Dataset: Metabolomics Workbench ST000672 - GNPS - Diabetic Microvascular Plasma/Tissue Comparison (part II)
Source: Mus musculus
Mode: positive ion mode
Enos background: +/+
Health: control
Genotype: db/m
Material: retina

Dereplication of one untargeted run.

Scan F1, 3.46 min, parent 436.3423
71.086(1)|88.112(1)|113.132(2)|149.023(62) [C8H5O3+]|167.033(10)|261.151(4)|279.158(9) [C16H23O4+]|391.284(62) [C24H39O4+ (C2H7N lost)]|419.394(1)|436.342(100) [C26H46NO4+ precursor]
Likely formula C26H42O4 ([M+NH4]+, ion C26H46NO4+). Class: Benzene and substituted derivatives. Confidence 0.94.

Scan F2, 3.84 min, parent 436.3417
71.088(2)|100.112(2)|113.132(4) [C8H17+]|149.023(69) [C8H5O3+]|167.035(11) [C8H7O4+]|261.145(3)|278.205(1)|279.160(10) [C16H23O4+]|390.342(2)|391.283(53) [C24H39O4+ (C2H7N lost)]|419.307(3)|419.379(2)|436.341(100) [C26H46NO4+ precursor]
Likely formula C26H42O4 ([M+NH4]+, ion C26H46NO4+). Class: Benzene and substituted derivatives. Confidence 0.94.

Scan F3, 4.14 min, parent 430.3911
88.113(2)|98.097(1) [C6H12N+]|100.112(1) [C6H14N+]|102.129(1)|116.108(1) [C6H14NO+]|156.138(3) [C9H18NO+]|174.149(11) [C9H20NO2+]|297.279(11) [C19H37O2+]|384.330(1)|395.351(2) [C25H47O3+ (H2O + NH3 lost)]|412.376(1)|413.359(2)|430.388(100) [C25H52NO4+ precursor]
Likely formula C25H51NO4 ([M+H]+, ion C25H52NO4+). Class: Fatty Acyls. Confidence 0.96.
Chance of each structure for C25H51NO4 [M+H]+: CCCCCCCCCCCCCCCC(=O)OC(C)CN(CC(C)O)CC(C)O (in silico), p=0.17; something else, p=0.83

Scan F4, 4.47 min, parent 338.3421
55.057(3)|57.073(3)|69.072(5)|71.087(2)|81.071(3)|83.087(5)|95.086(4) [C7H11+]|97.102(5)|109.102(3) [C8H13+]|111.081(2) [C7H11O+]|111.117(3) [C8H15+]|114.092(2) [C6H12NO+]|121.102(4) [C9H13+]|123.117(2) [C9H15+]|125.096(2) [C8H13O+]|128.107(2) [C7H14NO+]|135.116(6) [C10H15+]|149.132(6) [C11H17+]|163.147(3)|177.163(2) [C13H21+]|212.201(2) [C13H26NO+]|226.216(2) [C14H28NO+]|240.231(2) [C15H30NO+ (C7H14 lost)]|268.264(2) [C17H34NO+ (C5H10 lost)]|282.277(2)|303.304(19) [C22H39+ (H2O + NH3 lost)]|321.315(32) [C22H41O+ (NH3 lost)]|338.341(100) [C22H44NO+ precursor]
Ion formula C22H44NO+; adduct and structure open. Class: Fatty Acyls. Confidence 1.00.

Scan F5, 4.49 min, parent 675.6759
303.304(7) [C22H39+]|321.316(13) [C22H41O+]|338.341(100) [C22H44NO+]|675.674(32) [C44H87N2O2+ precursor]
Ion formula C44H87N2O2+; adduct and structure open. Class: Fatty Acyls. Confidence 0.98.

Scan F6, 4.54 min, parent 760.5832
184.072(17) [C5H15NO4P+]|269.154(1) [C18H21O2+]|281.151(1)|319.133(1)|325.214(4) [C15H34O5P+]|375.193(2) [C18H32O6P+]|425.170(2)|431.257(2) [C22H40O6P+]|481.240(1)|487.293(1)|487.326(2)|537.300(1)|571.466(1)|593.359(1)|687.417(1)|742.508(1)|743.477(1)|758.146(1)|760.582(100) [C42H83NO8P+ precursor]
Level 3: PC 34:1 | C42H82NO8P | [M+H]+.

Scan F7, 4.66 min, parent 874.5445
313.272(5) [C19H37O3+]|597.486(100)|857.512(17)
Fragments are those of a phosphatidylinositol. Mass fits PI 36:5, C45H77O13P, as [M+NH4]+.

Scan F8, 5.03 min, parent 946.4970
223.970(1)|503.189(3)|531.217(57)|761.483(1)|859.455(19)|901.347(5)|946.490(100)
Unassigned.

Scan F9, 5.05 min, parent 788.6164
59.062(1)|184.072(13)|185.078(1)|313.266(1)|397.301(1)|599.466(1) [C31H68O8P+]|599.502(10)|603.530(8)|629.485(1)|647.463(1) [C35H68O8P+]|647.496(2)|647.542(1)|727.510(1)|745.478(1)|770.488(2)|770.526(2)|771.546(1)|786.112(1)|788.612(100) [C44H87NO8P+ precursor]
[M+H]+ of PC 36:1, C44H86NO8P (rule-based lipid annotation).

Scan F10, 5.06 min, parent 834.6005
184.073(11) [C5H15NO4P+]|492.476(1) [C32H62NO2+]|649.519(13)|693.497(2)|775.458(1)|776.516(10)|816.577(1)|831.939(1)|834.594(100) [C48H85NO8P+ precursor]
PC 40:6, C48H84NO8P, [M+H]+; phosphatidylcholine by its class-specific fragments. Only the total of carbons and double bonds is known.

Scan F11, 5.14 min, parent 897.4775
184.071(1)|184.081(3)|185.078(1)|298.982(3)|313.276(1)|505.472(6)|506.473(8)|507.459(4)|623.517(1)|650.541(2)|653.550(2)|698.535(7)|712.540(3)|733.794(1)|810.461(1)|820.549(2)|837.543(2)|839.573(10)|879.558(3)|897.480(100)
Unassigned.

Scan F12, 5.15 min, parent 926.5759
184.071(3)|649.518(100)|839.473(5) [C44H72O13P+ (C5H13N lost)]|868.520(3)|868.615(6)|908.516(2)|909.550(16) [C49H82O13P+ (NH3 lost)]|926.579(32) [C49H85NO13P+ precursor]
Lipid: PI 40:7 (C49H81O13P, [M+NH4]+).

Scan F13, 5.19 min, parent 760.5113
184.073(14)|575.502(100) [C37H67O4+]|619.475(6)|702.501(6)
Fragments are those of a phosphatidylserine. Mass fits PS 34:2, C40H74NO10P, as [M+H]+. Only the total of carbons and double bonds is known.

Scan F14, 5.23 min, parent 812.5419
313.272(2)|467.265(2)|623.499(100) [C34H72O7P+]|625.510(4)|626.525(5) [C37H73NO4P+]|627.528(27)|671.495(11)|697.514(11) [C40H74O7P+]|795.509(13)
Lipid: PG 38:6 (C44H75O10P, [M+NH4]+).

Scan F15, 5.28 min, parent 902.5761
339.287(4)|625.518(100)|885.365(6)|885.546(18) [C47H82O13P+ (NH3 lost)]|902.569(42) [C47H85NO13P+ precursor]
PI 38:5, C47H81O13P, [M+NH4]+; phosphatidylinositol by its class-specific fragments.

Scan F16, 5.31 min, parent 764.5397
184.075(4)|413.273(2)|575.502(100) [C37H67O4+]|579.536(3)|623.500(11) [C34H72O7P+]|746.504(5)|746.549(2)|747.511(10)|764.530(56)
[M+NH4]+ of PG 34:2, C40H75O10P (rule-based lipid annotation).

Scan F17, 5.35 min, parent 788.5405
184.071(17)|313.277(10)|599.500(100) [C39H67O4+]|599.573(2)|602.510(6)|603.525(23)|646.496(3)|647.493(14)|701.565(10)|730.533(2)|770.580(3)|771.510(11)|788.530(47)
Level 3: PG 36:4 | C42H75O10P | [M+NH4]+.

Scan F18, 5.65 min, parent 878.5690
86.098(1)|125.000(3) [C2H6O4P+]|166.063(1)|184.073(23) [C5H15NO4P+]|184.858(2)|184.963(1)|185.065(1)|185.168(1)|550.327(2) [C30H49NO6P+]|568.338(2) [C30H51NO7P+]|695.501(1)|875.763(7)|878.564(100) [C52H81NO8P+ precursor]
Lipid: PC 44:12 (C52H80NO8P, [M+H]+).

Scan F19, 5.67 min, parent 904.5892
341.304(5) [C21H41O3+]|627.533(100) [C41H71O4+]|887.562(18) [C47H84O13P+ (NH3 lost)]|904.587(25) [C47H87NO13P+ precursor]
Likely formula C47H83O13P ([M+NH4]+, ion C47H87NO13P+). Class: Glycerophospholipids. Confidence 0.99.

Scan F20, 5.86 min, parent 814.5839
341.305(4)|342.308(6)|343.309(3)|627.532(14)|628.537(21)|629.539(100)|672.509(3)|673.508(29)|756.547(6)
Unknown.

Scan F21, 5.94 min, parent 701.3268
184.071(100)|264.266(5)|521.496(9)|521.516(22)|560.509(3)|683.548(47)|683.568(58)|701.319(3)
No confident match or formula.

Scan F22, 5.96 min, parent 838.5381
652.532(2)|653.547(39) [C43H73O4+]|697.516(100)|780.553(8)|838.538(69) [C49H77NO8P+ precursor]
PE 44:11, C49H76NO8P, [M+H]+; phosphatidylethanolamine by its class-specific fragments. Only the total of carbons and double bonds is known.
